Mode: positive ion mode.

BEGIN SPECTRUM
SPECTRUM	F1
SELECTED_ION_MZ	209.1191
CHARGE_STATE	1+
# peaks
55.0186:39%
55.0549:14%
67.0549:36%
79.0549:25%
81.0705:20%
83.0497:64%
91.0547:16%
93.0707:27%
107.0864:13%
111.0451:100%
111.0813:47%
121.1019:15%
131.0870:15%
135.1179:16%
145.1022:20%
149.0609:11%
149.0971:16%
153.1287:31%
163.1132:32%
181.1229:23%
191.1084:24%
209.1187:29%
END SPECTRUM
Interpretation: Composition C12H17O3+; not identified further. RT 289 s.
Fragment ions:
- 209.1187 precursor
- 191.1084 C12H15O2+ (loss of H2O)
- 181.1229 C11H17O2+ (loss of CO)
- 163.1132 C11H15O+ (loss of CH2O2)
- 153.1287 C10H17O+ (loss of C2O2)
- 149.0971 C10H13O+ (loss of C2H4O2)
- 149.0609 C9H9O2+ (loss of C3H8O)
- 145.1022 C11H13+ (loss of CH2O2 + H2O)
- 135.1179 C10H15+ (loss of C2H2O3)
- 131.0870 C10H11+ (loss of C2H6O3)
- 121.1019 C9H13+ (loss of C3H4O3)
- 111.0813 C7H11O+ (loss of C5H6O2)
- 111.0451 C6H7O2+ (loss of C6H10O)
- 107.0864 C8H11+ (loss of C4H6O3)
- 93.0707 C7H9+ (loss of C5H8O3)
- 91.0547 C7H7+ (loss of C5H10O3)
- 83.0497 C5H7O+ (loss of C7H10O2)
- 81.0705 C6H9+ (loss of C6H8O3)
- 79.0549 C6H7+ (loss of C6H10O3)
- 67.0549 C5H7+ (loss of C7H10O3)
- 55.0549 C4H7+ (loss of C8H10O3)
- 55.0186 C3H3O+ (loss of C9H14O2)

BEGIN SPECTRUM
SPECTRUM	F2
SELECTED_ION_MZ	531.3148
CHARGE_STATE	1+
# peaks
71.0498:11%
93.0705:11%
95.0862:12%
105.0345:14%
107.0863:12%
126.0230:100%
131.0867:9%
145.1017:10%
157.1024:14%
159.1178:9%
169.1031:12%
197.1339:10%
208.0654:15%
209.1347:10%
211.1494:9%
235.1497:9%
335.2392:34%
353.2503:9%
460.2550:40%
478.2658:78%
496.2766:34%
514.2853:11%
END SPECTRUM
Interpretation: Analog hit: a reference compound | CC(CCC(=O)O)C1CCC2C3C(O)CC4CC(NCCS(=O)(=O)O)CCC4(C)C3CC(O)C12C | [M+NH4]+ | delta -2.0157 | -H2. Likely C26H43NO7S, observed as [M+NH4]+. Reads as two fewer hydrogens (one more ring or double bond). Treat the relationship as a lead only. RT 322 s.
Fragment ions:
- 514.2853 C26H44NO7S+ (loss of NH3)
- 496.2766 C26H42NO6S+ (loss of H2O + NH3)
- 478.2658 C26H40NO5S+ (loss of 2 H2O + NH3)
- 460.2550 C26H38NO4S+ (loss of H9NO3)
- 211.1494 C16H19+
- 209.1347 C16H17+
- 197.1339 C15H17+
- 169.1031 C13H13+
- 159.1178 C12H15+
- 157.1024 C12H13+
- 145.1017 C11H13+
- 131.0867 C10H11+
- 126.0230 C2H8NO3S+
- 107.0863 C8H11+
- 95.0862 C7H11+
- 93.0705 C7H9+

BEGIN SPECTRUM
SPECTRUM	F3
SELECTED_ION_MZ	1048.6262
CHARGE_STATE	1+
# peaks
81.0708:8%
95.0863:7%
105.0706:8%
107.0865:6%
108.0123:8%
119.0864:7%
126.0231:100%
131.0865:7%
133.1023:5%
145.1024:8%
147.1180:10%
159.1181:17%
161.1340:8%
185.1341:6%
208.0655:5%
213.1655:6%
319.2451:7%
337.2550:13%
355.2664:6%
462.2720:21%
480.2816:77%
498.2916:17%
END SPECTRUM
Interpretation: Composition C52H94N3O14S2+; not identified further. This ion alone may not settle the call. RT 301 s.
Fragment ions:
- 355.2664 C24H35O2+
- 213.1655 C16H21+
- 208.0655 C7H14NO4S+
- 185.1341 C14H17+
- 161.1340 C12H17+
- 159.1181 C12H15+
- 147.1180 C11H15+
- 145.1024 C11H13+
- 133.1023 C10H13+
- 131.0865 C10H11+
- 126.0231 C2H8NO3S+
- 119.0864 C9H11+
- 108.0123 C2H6NO2S+
- 107.0865 C8H11+
- 105.0706 C8H9+
- 95.0863 C7H11+
- 81.0708 C6H9+

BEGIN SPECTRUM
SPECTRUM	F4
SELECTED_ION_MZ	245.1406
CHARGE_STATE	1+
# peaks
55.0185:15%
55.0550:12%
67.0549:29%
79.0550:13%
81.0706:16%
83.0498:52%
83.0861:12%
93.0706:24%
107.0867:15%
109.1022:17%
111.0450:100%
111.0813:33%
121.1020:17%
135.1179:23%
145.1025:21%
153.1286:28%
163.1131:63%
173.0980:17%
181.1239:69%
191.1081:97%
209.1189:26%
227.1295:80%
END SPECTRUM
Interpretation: C12H21O5+; most likely C12H20O5 as [M+H]+. No structure assigned. RT 289 s.
Chance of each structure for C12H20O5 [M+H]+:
- 4-Oxododecanedioic acid, O=C(O)CCCCCCCC(=O)CCC(=O)O (18%)
- something else (82%)
Fragment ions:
- 227.1295 C12H19O4+ (loss of H2O)
- 209.1189 C12H17O3+ (loss of 2 H2O)
- 191.1081 C12H15O2+ (loss of 3 H2O)
- 181.1239 C11H17O2+ (loss of CH2O2 + H2O)
- 173.0980 C12H13O+ (loss of H8O4)
- 163.1131 C11H15O+ (loss of CH6O4)
- 153.1286 C10H17O+ (loss of C2H4O4)
- 145.1025 C11H13+ (loss of CH8O5)
- 135.1179 C10H15+ (loss of C2H6O5)
- 121.1020 C9H13+ (loss of C3H8O5)
- 111.0813 C7H11O+ (loss of C5H10O4)
- 111.0450 C6H7O2+ (loss of C6H14O3)
- 109.1022 C8H13+ (loss of C4H8O5)
- 107.0867 C8H11+ (loss of C4H10O5)
- 93.0706 C7H9+ (loss of C5H12O5)
- 83.0861 C6H11+ (loss of C6H10O5)
- 83.0498 C5H7O+ (loss of C7H14O4)
- 81.0706 C6H9+ (loss of C6H12O5)
- 79.0550 C6H7+ (loss of C6H14O5)
- 67.0549 C5H7+ (loss of C7H14O5)
- 55.0550 C4H7+ (loss of C8H14O5)
- 55.0185 C3H3O+ (loss of C9H18O4)

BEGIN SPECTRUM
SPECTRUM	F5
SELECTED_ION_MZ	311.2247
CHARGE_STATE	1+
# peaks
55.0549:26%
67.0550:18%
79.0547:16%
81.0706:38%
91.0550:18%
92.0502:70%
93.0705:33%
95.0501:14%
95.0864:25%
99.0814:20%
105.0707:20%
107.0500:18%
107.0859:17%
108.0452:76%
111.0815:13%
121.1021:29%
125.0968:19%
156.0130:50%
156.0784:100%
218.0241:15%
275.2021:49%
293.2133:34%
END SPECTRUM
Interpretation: Composition C18H31O4+; not identified further. RT 303 s.
Fragment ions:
- 293.2133 C18H29O3+ (loss of H2O)
- 275.2021 C18H27O2+ (loss of 2 H2O)
- 125.0968 C8H13O+ (loss of C10H18O3)
- 121.1021 C9H13+ (loss of C9H18O4)
- 111.0815 C7H11O+
- 107.0859 C8H11+
- 107.0500 C7H7O+
- 105.0707 C8H9+
- 99.0814 C6H11O+
- 95.0864 C7H11+
- 95.0501 C6H7O+
- 93.0705 C7H9+
- 91.0550 C7H7+
- 81.0706 C6H9+
- 79.0547 C6H7+
- 67.0550 C5H7+
- 55.0549 C4H7+

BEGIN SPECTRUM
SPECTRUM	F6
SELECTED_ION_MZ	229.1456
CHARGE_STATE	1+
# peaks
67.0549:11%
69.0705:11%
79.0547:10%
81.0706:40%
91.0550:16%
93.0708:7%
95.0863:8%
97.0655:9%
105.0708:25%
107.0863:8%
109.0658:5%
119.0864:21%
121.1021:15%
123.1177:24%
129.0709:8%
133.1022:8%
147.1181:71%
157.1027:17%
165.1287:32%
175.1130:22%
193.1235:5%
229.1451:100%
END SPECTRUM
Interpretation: [M+H]+ of FA 12:2;O2, C12H20O4; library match, given at the level the spectrum supports. RT 320 s.
Fragment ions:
- 229.1451 precursor
- 193.1235 C12H17O2+ (loss of 2 H2O)
- 175.1130 C12H15O+ (loss of 3 H2O)
- 165.1287 C11H17O+ (loss of CH2O2 + H2O)
- 157.1027 C12H13+ (loss of H8O4)
- 147.1181 C11H15+ (loss of CH6O4)
- 133.1022 C10H13+ (loss of C2H8O4)
- 129.0709 C10H9+ (loss of C2H12O4)
- 123.1177 C9H15+ (loss of C3H6O4)
- 121.1021 C9H13+ (loss of C3H8O4)
- 119.0864 C9H11+ (loss of C3H10O4)
- 109.0658 C7H9O+ (loss of C5H12O3)
- 107.0863 C8H11+ (loss of C4H10O4)
- 105.0708 C8H9+ (loss of C4H12O4)
- 97.0655 C6H9O+ (loss of C6H12O3)
- 95.0863 C7H11+ (loss of C5H10O4)
- 93.0708 C7H9+ (loss of C5H12O4)
- 91.0550 C7H7+ (loss of C5H14O4)
- 81.0706 C6H9+ (loss of C6H12O4)
- 79.0547 C6H7+ (loss of C6H14O4)
- 69.0705 C5H9+ (loss of C7H12O4)
- 67.0549 C5H7+ (loss of C7H14O4)

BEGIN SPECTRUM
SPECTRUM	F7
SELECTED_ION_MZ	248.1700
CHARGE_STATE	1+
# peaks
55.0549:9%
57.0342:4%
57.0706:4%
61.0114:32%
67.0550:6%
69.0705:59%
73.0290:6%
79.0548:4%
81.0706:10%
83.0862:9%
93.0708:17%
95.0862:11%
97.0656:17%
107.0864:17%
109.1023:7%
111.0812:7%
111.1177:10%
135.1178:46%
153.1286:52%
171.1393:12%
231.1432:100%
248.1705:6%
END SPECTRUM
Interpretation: Composition C12H26NO2S+; not identified further. RT 316 s.
Fragment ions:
- 248.1705 precursor
- 231.1432 C12H23O2S+ (loss of NH3)
- 171.1393 C10H19O2+ (loss of C2H7NS)
- 153.1286 C10H17O+ (loss of C2H9NOS)
- 135.1178 C10H15+ (loss of C2H11NO2S)
- 111.1177 C8H15+ (loss of C4H11NO2S)
- 111.0812 C7H11O+ (loss of C5H15NOS)
- 109.1023 C8H13+ (loss of C4H13NO2S)
- 107.0864 C8H11+ (loss of C4H15NO2S)
- 97.0656 C6H9O+ (loss of C6H17NOS)
- 95.0862 C7H11+ (loss of C5H15NO2S)
- 93.0708 C7H9+ (loss of C5H17NO2S)
- 83.0862 C6H11+ (loss of C6H15NO2S)
- 81.0706 C6H9+ (loss of C6H17NO2S)
- 79.0548 C6H7+ (loss of C6H19NO2S)
- 73.0290 C3H5O2+ (loss of C9H21NS)
- 69.0705 C5H9+ (loss of C7H17NO2S)
- 67.0550 C5H7+ (loss of C7H19NO2S)
- 61.0114 C2H5S+ (loss of C10H21NO2)
- 57.0706 C4H9+ (loss of C8H17NO2S)
- 57.0342 C3H5O+ (loss of C9H21NOS)
- 55.0549 C4H7+ (loss of C8H19NO2S)

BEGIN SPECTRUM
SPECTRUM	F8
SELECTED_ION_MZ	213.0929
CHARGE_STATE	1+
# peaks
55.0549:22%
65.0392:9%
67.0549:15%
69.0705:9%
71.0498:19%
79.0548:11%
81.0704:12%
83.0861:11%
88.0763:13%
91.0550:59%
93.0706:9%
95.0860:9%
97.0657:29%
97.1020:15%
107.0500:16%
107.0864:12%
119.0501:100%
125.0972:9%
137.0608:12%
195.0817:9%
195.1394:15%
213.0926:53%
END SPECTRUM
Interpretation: Composition C14H13O2+; not identified further. RT 291 s.
Fragment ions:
- 213.0926 precursor
- 195.0817 C14H11O+ (loss of H2O)
- 137.0608 C8H9O2+ (loss of C6H4)
- 119.0501 C8H7O+ (loss of C6H6O)
- 107.0500 C7H7O+ (loss of C7H6O)
- 97.0657 C6H9O+ (loss of C8H4O)
- 93.0706 C7H9+ (loss of C7H4O2)
- 91.0550 C7H7+ (loss of C7H6O2)
- 81.0704 C6H9+ (loss of C8H4O2)
- 79.0548 C6H7+ (loss of C8H6O2)
- 71.0498 C4H7O+ (loss of C10H6O)
- 67.0549 C5H7+ (loss of C9H6O2)
- 65.0392 C5H5+ (loss of C9H8O2)
- 55.0549 C4H7+ (loss of C10H6O2)

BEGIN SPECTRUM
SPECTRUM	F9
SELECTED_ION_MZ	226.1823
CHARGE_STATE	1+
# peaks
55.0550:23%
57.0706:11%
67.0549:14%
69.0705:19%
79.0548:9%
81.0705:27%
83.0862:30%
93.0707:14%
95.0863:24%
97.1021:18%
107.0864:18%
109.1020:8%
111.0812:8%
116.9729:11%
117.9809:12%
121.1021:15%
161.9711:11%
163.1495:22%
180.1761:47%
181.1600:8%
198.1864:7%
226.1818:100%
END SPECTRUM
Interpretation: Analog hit: FA 13:1;O2 | [M+H-H2O]+ | delta -0.9840 | +HN -O. That gives C13H24NO2+. Reads as O replaced by NH (such as acid to amide). The link is tentative. RT 330 s.
Fragment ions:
- 226.1818 precursor
- 181.1600 C12H21O+ (loss of CH3NO)
- 180.1761 C12H22N+ (loss of CH2O2)
- 163.1495 C12H19+ (loss of CH5NO2)
- 121.1021 C9H13+ (loss of C4H11NO2)
- 111.0812 C7H11O+ (loss of C6H13NO)
- 109.1020 C8H13+ (loss of C5H11NO2)
- 107.0864 C8H11+ (loss of C5H13NO2)
- 97.1021 C7H13+ (loss of C6H11NO2)
- 95.0863 C7H11+ (loss of C6H13NO2)
- 93.0707 C7H9+ (loss of C6H15NO2)
- 83.0862 C6H11+ (loss of C7H13NO2)
- 81.0705 C6H9+ (loss of C7H15NO2)
- 79.0548 C6H7+ (loss of C7H17NO2)
- 69.0705 C5H9+ (loss of C8H15NO2)
- 67.0549 C5H7+ (loss of C8H17NO2)
- 57.0706 C4H9+ (loss of C9H15NO2)
- 55.0550 C4H7+ (loss of C9H17NO2)

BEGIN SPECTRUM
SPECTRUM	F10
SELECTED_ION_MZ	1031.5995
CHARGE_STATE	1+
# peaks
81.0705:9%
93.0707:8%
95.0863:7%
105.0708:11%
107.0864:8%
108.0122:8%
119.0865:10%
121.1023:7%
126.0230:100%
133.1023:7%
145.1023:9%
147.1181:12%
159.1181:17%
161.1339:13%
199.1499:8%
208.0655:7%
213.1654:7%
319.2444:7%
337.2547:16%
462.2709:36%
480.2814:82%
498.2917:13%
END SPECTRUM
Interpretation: Composition C52H91N2O14S2+; not identified further. RT 296 s.
Chance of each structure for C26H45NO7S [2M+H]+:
- taurohyocholic acid, CC(CCC(=O)NCCS(=O)(=O)O)C1CCC2C3C(O)C(O)C4CC(O)CCC4(C)C3CCC12C (30%)
- something else (70%)
Fragment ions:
- 213.1654 C16H21+
- 208.0655 C7H14NO4S+
- 199.1499 C15H19+
- 161.1339 C12H17+
- 159.1181 C12H15+
- 147.1181 C11H15+
- 145.1023 C11H13+
- 133.1023 C10H13+
- 126.0230 C2H8NO3S+
- 121.1023 C9H13+
- 119.0865 C9H11+
- 108.0122 C2H6NO2S+
- 107.0864 C8H11+
- 105.0708 C8H9+
- 95.0863 C7H11+
- 93.0707 C7H9+
- 81.0705 C6H9+

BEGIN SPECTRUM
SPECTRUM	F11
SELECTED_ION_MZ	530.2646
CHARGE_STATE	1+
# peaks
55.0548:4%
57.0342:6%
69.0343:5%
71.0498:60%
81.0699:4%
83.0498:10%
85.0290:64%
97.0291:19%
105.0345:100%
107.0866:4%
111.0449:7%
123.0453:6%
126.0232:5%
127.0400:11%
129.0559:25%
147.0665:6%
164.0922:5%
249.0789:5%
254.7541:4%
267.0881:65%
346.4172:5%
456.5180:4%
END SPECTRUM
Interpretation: C25H40NO11+; most likely C25H36O11 as [M+NH4]+. No structure assigned. RT 317 s.
Fragment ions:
- 267.0881 C13H15O6+
- 249.0789 C13H13O5+
- 164.0922 C6H14NO4+
- 147.0665 C6H11O4+
- 129.0559 C6H9O3+
- 127.0400 C6H7O3+
- 123.0453 C7H7O2+
- 111.0449 C6H7O2+
- 105.0345 C7H5O+
- 97.0291 C5H5O2+
- 85.0290 C4H5O2+
- 83.0498 C5H7O+
- 81.0699 C6H9+
- 71.0498 C4H7O+
- 69.0343 C4H5O+
- 57.0342 C3H5O+
- 55.0548 C4H7+

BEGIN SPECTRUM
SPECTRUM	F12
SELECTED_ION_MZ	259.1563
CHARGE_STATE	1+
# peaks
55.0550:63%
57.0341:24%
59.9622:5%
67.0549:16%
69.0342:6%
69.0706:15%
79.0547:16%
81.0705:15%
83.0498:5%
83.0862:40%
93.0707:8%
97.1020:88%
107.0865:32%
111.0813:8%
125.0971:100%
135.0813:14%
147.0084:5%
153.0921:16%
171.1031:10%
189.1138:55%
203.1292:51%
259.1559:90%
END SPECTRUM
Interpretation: Composition C13H23O5+; not identified further. Possibly formed in the source. RT 313 s.
Fragment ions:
- 259.1559 precursor
- 203.1292 C10H19O4+ (loss of C3H4O)
- 189.1138 C9H17O4+ (loss of C4H6O)
- 171.1031 C9H15O3+ (loss of C4H8O2)
- 153.0921 C9H13O2+ (loss of C4H10O3)
- 135.0813 C9H11O+ (loss of C4H12O4)
- 125.0971 C8H13O+ (loss of C5H10O4)
- 111.0813 C7H11O+ (loss of C6H12O4)
- 107.0865 C8H11+ (loss of C5H12O5)
- 97.1020 C7H13+ (loss of C6H10O5)
- 93.0707 C7H9+ (loss of C6H14O5)
- 83.0862 C6H11+ (loss of C7H12O5)
- 83.0498 C5H7O+ (loss of C8H16O4)
- 81.0705 C6H9+ (loss of C7H14O5)
- 79.0547 C6H7+ (loss of C7H16O5)
- 69.0706 C5H9+ (loss of C8H14O5)
- 69.0342 C4H5O+ (loss of C9H18O4)
- 67.0549 C5H7+ (loss of C8H16O5)
- 57.0341 C3H5O+
- 55.0550 C4H7+

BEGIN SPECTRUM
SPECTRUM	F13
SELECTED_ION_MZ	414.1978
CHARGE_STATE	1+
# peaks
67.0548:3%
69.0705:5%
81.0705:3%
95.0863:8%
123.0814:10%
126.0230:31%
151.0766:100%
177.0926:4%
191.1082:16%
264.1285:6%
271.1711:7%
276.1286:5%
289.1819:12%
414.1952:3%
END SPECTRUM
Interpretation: C20H32NO6S+; most likely C20H31NO6S as [M+H]+. No structure assigned. RT 319 s.
Chance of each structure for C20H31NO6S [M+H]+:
- Cc1c(O)cc2c(c1C)OC(C)(CCCC(C)C(=O)NCCS(=O)(=O)O)CC2 (in silico) (21%)
- something else (79%)
Fragment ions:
- 414.1952 precursor
- 289.1819 C18H25O3+ (loss of C2H7NO3S)
- 276.1286 C12H22NO4S+ (loss of C8H10O2)
- 271.1711 C18H23O2+ (loss of C2H9NO4S)
- 264.1285 C11H22NO4S+ (loss of C9H10O2)
- 191.1082 C12H15O2+
- 151.0766 C9H11O2+
- 126.0230 C2H8NO3S+
- 123.0814 C8H11O+
- 95.0863 C7H11+
- 69.0705 C5H9+

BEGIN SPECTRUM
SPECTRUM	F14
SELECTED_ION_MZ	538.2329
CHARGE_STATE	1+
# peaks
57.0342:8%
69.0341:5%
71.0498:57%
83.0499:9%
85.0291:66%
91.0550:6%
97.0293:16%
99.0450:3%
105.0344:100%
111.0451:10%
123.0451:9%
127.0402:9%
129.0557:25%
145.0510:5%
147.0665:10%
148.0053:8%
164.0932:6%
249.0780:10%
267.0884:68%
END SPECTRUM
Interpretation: C26H36NO11+; most likely C26H32O11 as [M+NH4]+. No structure assigned. RT 300 s.
Fragment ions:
- 267.0884 C13H15O6+
- 249.0780 C13H13O5+
- 164.0932 C6H14NO4+
- 147.0665 C6H11O4+
- 145.0510 C6H9O4+
- 129.0557 C6H9O3+
- 127.0402 C6H7O3+
- 123.0451 C7H7O2+
- 111.0451 C6H7O2+
- 105.0344 C7H5O+
- 97.0293 C5H5O2+
- 91.0550 C7H7+
- 85.0291 C4H5O2+
- 83.0499 C5H7O+
- 71.0498 C4H7O+
- 69.0341 C4H5O+
- 57.0342 C3H5O+

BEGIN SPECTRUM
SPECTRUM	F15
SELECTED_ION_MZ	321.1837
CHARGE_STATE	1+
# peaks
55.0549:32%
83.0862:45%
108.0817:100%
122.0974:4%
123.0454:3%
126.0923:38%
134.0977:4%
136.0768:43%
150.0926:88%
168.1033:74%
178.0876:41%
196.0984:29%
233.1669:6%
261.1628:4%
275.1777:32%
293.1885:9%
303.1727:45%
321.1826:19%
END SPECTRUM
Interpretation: C17H25N2O4+; most likely C17H24N2O4 as [M+H]+. No structure assigned. RT 296 s.
Fragment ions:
- 321.1826 precursor
- 303.1727 C17H23N2O3+ (loss of H2O)
- 293.1885 C16H25N2O3+ (loss of CO)
- 275.1777 C16H23N2O2+ (loss of CH2O2)
- 233.1669 C14H21N2O+ (loss of C3H4O3)
- 196.0984 C10H14NO3+ (loss of C7H11NO)
- 178.0876 C10H12NO2+ (loss of C7H13NO2)
- 168.1033 C9H14NO2+ (loss of C8H11NO2)
- 150.0926 C9H12NO+ (loss of C8H13NO3)
- 136.0768 C8H10NO+ (loss of C9H15NO3)
- 134.0977 C9H12N+ (loss of C8H13NO4)
- 126.0923 C7H12NO+ (loss of C10H13NO3)
- 122.0974 C8H12N+ (loss of C9H13NO4)
- 108.0817 C7H10N+
- 83.0862 C6H11+
- 55.0549 C4H7+

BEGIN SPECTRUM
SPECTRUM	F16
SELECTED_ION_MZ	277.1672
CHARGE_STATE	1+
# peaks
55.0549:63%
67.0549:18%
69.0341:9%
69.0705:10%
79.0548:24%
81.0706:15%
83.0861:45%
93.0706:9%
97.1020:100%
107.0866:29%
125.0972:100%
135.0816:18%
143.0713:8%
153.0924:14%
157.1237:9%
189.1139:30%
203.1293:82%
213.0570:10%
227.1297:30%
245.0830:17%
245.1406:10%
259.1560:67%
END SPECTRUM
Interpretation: C13H25O6+; most likely C13H24O6 as [M+H]+. No structure assigned. RT 313 s.
Chance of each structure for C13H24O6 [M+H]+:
- 9-O-(2,3-dihydroxypropyl) 1-O-methyl nonanedioate, COC(=O)CCCCCCCC(=O)OCC(O)CO (in silico) (14%)
- something else (86%)
Fragment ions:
- 259.1560 C13H23O5+ (loss of H2O)
- 245.1406 C12H21O5+ (loss of CH4O)
- 227.1297 C12H19O4+ (loss of CH6O2)
- 203.1293 C10H19O4+ (loss of C3H6O2)
- 189.1139 C9H17O4+ (loss of C4H8O2)
- 157.1237 C9H17O2+ (loss of C4H8O4)
- 143.0713 C7H11O3+ (loss of C6H14O3)
- 135.0816 C9H11O+ (loss of C4H14O5)
- 125.0972 C8H13O+ (loss of C5H12O5)
- 107.0866 C8H11+ (loss of C5H14O6)
- 97.1020 C7H13+ (loss of C6H12O6)
- 93.0706 C7H9+ (loss of C6H16O6)
- 83.0861 C6H11+ (loss of C7H14O6)
- 81.0706 C6H9+ (loss of C7H16O6)
- 79.0548 C6H7+ (loss of C7H18O6)
- 69.0705 C5H9+
- 69.0341 C4H5O+
- 67.0549 C5H7+
- 55.0549 C4H7+

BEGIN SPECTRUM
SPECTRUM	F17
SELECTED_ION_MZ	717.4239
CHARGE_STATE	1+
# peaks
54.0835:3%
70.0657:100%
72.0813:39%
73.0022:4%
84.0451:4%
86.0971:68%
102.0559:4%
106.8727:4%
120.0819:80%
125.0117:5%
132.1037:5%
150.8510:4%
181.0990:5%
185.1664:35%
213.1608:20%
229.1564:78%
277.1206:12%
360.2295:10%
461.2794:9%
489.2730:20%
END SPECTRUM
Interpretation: C36H57N6O9+; most likely C36H56N6O9 as [M+H]+. No structure assigned. RT 291 s.
Fragment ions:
- 229.1564 C11H21N2O3+
- 213.1608 C11H21N2O2+
- 185.1664 C10H21N2O+
- 181.0990 C9H13N2O2+
- 132.1037 C6H14NO2+
- 120.0819 C8H10N+
- 102.0559 C4H8NO2+
- 86.0971 C5H12N+
- 72.0813 C4H10N+
- 70.0657 C4H8N+

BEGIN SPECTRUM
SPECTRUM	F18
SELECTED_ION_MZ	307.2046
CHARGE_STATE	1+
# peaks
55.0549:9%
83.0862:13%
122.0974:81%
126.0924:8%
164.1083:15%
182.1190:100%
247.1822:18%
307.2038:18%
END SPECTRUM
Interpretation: Best ion formula, uncertain: C17H27N2O3+. RT 322 s.
Fragment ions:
- 307.2038 precursor
- 247.1822 C15H23N2O+ (loss of C2H4O2)
- 182.1190 C10H16NO2+ (loss of C7H11NO)
- 164.1083 C10H14NO+ (loss of C7H13NO2)
- 126.0924 C7H12NO+ (loss of C10H15NO2)
- 122.0974 C8H12N+ (loss of C9H15NO3)
- 83.0862 C6H11+
- 55.0549 C4H7+

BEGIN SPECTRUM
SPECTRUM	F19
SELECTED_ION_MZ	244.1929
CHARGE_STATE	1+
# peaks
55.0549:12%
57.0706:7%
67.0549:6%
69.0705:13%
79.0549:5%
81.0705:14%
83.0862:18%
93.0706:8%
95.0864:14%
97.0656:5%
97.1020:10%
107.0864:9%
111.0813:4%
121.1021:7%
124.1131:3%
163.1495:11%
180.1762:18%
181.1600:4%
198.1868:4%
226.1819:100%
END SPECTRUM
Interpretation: Composition C13H26NO3+; not identified further. RT 329 s.
Fragment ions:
- 226.1819 C13H24NO2+ (loss of H2O)
- 198.1868 C12H24NO+ (loss of CH2O2)
- 181.1600 C12H21O+ (loss of CH5NO2)
- 180.1762 C12H22N+ (loss of CH2O2 + H2O)
- 163.1495 C12H19+ (loss of CH7NO3)
- 121.1021 C9H13+ (loss of C4H13NO3)
- 111.0813 C7H11O+ (loss of C6H15NO2)
- 107.0864 C8H11+ (loss of C5H15NO3)
- 97.1020 C7H13+ (loss of C6H13NO3)
- 97.0656 C6H9O+ (loss of C7H17NO2)
- 95.0864 C7H11+ (loss of C6H15NO3)
- 93.0706 C7H9+ (loss of C6H17NO3)
- 83.0862 C6H11+ (loss of C7H15NO3)
- 81.0705 C6H9+ (loss of C7H17NO3)
- 79.0549 C6H7+ (loss of C7H19NO3)
- 69.0705 C5H9+ (loss of C8H17NO3)
- 67.0549 C5H7+ (loss of C8H19NO3)
- 57.0706 C4H9+ (loss of C9H17NO3)
- 55.0549 C4H7+ (loss of C9H19NO3)

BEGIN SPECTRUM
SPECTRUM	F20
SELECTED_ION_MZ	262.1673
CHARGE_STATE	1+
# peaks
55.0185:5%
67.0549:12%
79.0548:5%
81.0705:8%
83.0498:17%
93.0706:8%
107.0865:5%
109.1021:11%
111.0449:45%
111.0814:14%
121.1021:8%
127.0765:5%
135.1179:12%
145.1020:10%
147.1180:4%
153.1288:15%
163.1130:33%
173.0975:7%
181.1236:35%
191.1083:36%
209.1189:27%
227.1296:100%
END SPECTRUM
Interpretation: Formula C12H20O5, ion [M+NH4]+. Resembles 4-Oxododecanedioic acid (O=C(O)CCCCCCCC(=O)CCC(=O)O) but not peak for peak; possibly an isomer. Lipid shorthand: FA 12:2;O3. RT 292 s.
Fragment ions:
- 227.1296 C12H19O4+ (loss of H2O + NH3)
- 209.1189 C12H17O3+ (loss of 2 H2O + NH3)
- 191.1083 C12H15O2+ (loss of H9NO3)
- 181.1236 C11H17O2+ (loss of CH7NO3)
- 173.0975 C12H13O+ (loss of H11NO4)
- 163.1130 C11H15O+ (loss of CH9NO4)
- 153.1288 C10H17O+ (loss of C2H7NO4)
- 147.1180 C11H15+ (loss of CH9NO5)
- 145.1020 C11H13+ (loss of CH11NO5)
- 135.1179 C10H15+ (loss of C2H9NO5)
- 121.1021 C9H13+ (loss of C3H11NO5)
- 111.0814 C7H11O+ (loss of C5H13NO4)
- 111.0449 C6H7O2+ (loss of C6H17NO3)
- 109.1021 C8H13+ (loss of C4H11NO5)
- 107.0865 C8H11+ (loss of C4H13NO5)
- 93.0706 C7H9+ (loss of C5H15NO5)
- 83.0498 C5H7O+ (loss of C7H17NO4)
- 79.0548 C6H7+ (loss of C6H17NO5)

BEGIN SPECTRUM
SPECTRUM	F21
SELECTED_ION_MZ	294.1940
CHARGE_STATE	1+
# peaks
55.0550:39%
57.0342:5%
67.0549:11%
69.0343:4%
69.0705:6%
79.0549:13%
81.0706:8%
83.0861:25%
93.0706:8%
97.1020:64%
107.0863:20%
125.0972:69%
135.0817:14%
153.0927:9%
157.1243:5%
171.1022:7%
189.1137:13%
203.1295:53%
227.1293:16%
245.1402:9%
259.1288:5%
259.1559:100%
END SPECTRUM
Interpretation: C13H28NO6+; most likely C13H24O6 as [M+NH4]+. No structure assigned. RT 313 s.
Chance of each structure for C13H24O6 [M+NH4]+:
- 9-O-(2,3-dihydroxypropyl) 1-O-methyl nonanedioate, COC(=O)CCCCCCCC(=O)OCC(O)CO (in silico) (9%)
- COC(=O)CCCCCCCC(=O)OC(CO)CO (in silico) (3%)
- something else (88%)
Fragment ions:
- 259.1559 C13H23O5+ (loss of H2O + NH3)
- 245.1402 C12H21O5+ (loss of CH7NO)
- 227.1293 C12H19O4+ (loss of CH9NO2)
- 203.1295 C10H19O4+ (loss of C3H9NO2)
- 189.1137 C9H17O4+ (loss of C4H11NO2)
- 157.1243 C9H17O2+ (loss of C4H11NO4)
- 153.0927 C9H13O2+ (loss of C4H15NO4)
- 135.0817 C9H11O+ (loss of C4H17NO5)
- 125.0972 C8H13O+ (loss of C5H15NO5)
- 107.0863 C8H11+ (loss of C5H17NO6)
- 97.1020 C7H13+ (loss of C6H15NO6)
- 93.0706 C7H9+
- 83.0861 C6H11+
- 81.0706 C6H9+
- 79.0549 C6H7+
- 69.0705 C5H9+
- 69.0343 C4H5O+
- 67.0549 C5H7+
- 57.0342 C3H5O+
- 55.0550 C4H7+

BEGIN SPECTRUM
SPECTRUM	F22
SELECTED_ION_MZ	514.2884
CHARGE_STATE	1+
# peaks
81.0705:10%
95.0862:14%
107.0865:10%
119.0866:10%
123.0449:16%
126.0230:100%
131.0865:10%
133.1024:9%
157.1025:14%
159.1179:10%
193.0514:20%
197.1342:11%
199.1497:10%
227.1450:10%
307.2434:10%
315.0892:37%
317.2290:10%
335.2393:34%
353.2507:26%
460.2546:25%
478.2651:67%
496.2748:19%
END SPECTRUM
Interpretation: Composition C26H44NO7S+; not identified further. RT 308 s.
Fragment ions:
- 496.2748 C26H42NO6S+ (loss of H2O)
- 478.2651 C26H40NO5S+ (loss of 2 H2O)
- 460.2546 C26H38NO4S+ (loss of 3 H2O)
- 353.2507 C24H33O2+ (loss of C2H11NO5S)
- 335.2393 C24H31O+ (loss of C2H13NO6S)
- 317.2290 C24H29+ (loss of C2H15NO7S)
- 307.2434 C23H31+
- 227.1450 C16H19O+
- 199.1497 C15H19+
- 197.1342 C15H17+
- 193.0514 C10H9O4+
- 159.1179 C12H15+
- 157.1025 C12H13+
- 133.1024 C10H13+
- 131.0865 C10H11+
- 126.0230 C2H8NO3S+
- 123.0449 C7H7O2+
- 119.0866 C9H11+
- 107.0865 C8H11+
- 95.0862 C7H11+
- 81.0705 C6H9+

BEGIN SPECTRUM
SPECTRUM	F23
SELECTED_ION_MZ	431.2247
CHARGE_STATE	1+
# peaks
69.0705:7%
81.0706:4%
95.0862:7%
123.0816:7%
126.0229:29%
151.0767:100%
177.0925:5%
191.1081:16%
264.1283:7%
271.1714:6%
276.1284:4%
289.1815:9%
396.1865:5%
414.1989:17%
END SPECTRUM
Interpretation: C20H35N2O6S+; most likely C20H31NO6S as [M+NH4]+. No structure assigned. RT 319 s.
Chance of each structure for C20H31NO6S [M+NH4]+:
- Cc1c(O)cc2c(c1C)OC(C)(CCCC(C)C(=O)NCCS(=O)(=O)O)CC2 (in silico) (13%)
- something else (87%)
Fragment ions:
- 414.1989 C20H32NO6S+ (loss of NH3)
- 396.1865 C20H30NO5S+ (loss of H2O + NH3)
- 289.1815 C18H25O3+ (loss of C2H10N2O3S)
- 271.1714 C18H23O2+ (loss of C2H12N2O4S)
- 264.1283 C11H22NO4S+ (loss of C9H13NO2)
- 191.1081 C12H15O2+
- 177.0925 C11H13O2+
- 151.0767 C9H11O2+
- 126.0229 C2H8NO3S+
- 123.0816 C8H11O+
- 95.0862 C7H11+
- 69.0705 C5H9+

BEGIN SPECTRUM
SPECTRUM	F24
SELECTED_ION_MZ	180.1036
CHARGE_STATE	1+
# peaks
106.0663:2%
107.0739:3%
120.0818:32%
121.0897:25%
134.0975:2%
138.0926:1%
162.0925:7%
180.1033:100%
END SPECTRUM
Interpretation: Composition C10H14NO2+; not identified further. Class: Pyridines and derivatives. RT 319 s.
Fragment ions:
- 180.1033 precursor
- 162.0925 C10H12NO+ (loss of H2O)
- 138.0926 C8H12NO+ (loss of C2H2O)
- 134.0975 C9H12N+ (loss of CH2O2)
- 121.0897 C8H11N+•
- 120.0818 C8H10N+ (loss of C2H4O2)
- 106.0663 C7H8N+ (loss of C3H6O2)

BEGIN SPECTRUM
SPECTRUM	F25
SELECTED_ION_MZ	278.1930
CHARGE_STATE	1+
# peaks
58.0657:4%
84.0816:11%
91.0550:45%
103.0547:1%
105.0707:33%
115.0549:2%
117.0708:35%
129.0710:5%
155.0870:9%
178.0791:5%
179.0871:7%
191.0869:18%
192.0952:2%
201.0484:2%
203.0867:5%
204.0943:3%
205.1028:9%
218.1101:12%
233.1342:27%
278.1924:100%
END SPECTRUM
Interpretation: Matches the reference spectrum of Amitriptyline. Formula C20H23N, ion [M+H]+, structure CN(C)CCC=C1c2ccccc2CCc2ccccc21. RT 326 s.
Fragment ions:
- 278.1924 precursor
- 233.1342 C18H17+ (loss of C2H7N)
- 218.1101 C17H14+•
- 205.1028 C16H13+ (*C=C1c2ccccc2CCc2ccccc21)
- 191.0869 C15H11+ (loss of C5H13N)
- 179.0871 C14H11+ (loss of C6H13N)
- 178.0791 C14H10+•
- 155.0870 C12H11+ (loss of C8H13N)
- 129.0710 C10H9+ (loss of C10H15N)
- 117.0708 C9H9+ (loss of C11H15N)
- 115.0549 C9H7+ (loss of C11H17N)
- 105.0707 C8H9+ (loss of C12H15N)
- 103.0547 C8H7+ (loss of C12H17N)
- 91.0550 C7H7+ benzyl/tropylium
- 84.0816 C5H10N+ (loss of C15H14)
- 58.0657 C3H8N+ dimethyliminium

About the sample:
Organism: Mus musculus
Instrument: Q Exactive
Title: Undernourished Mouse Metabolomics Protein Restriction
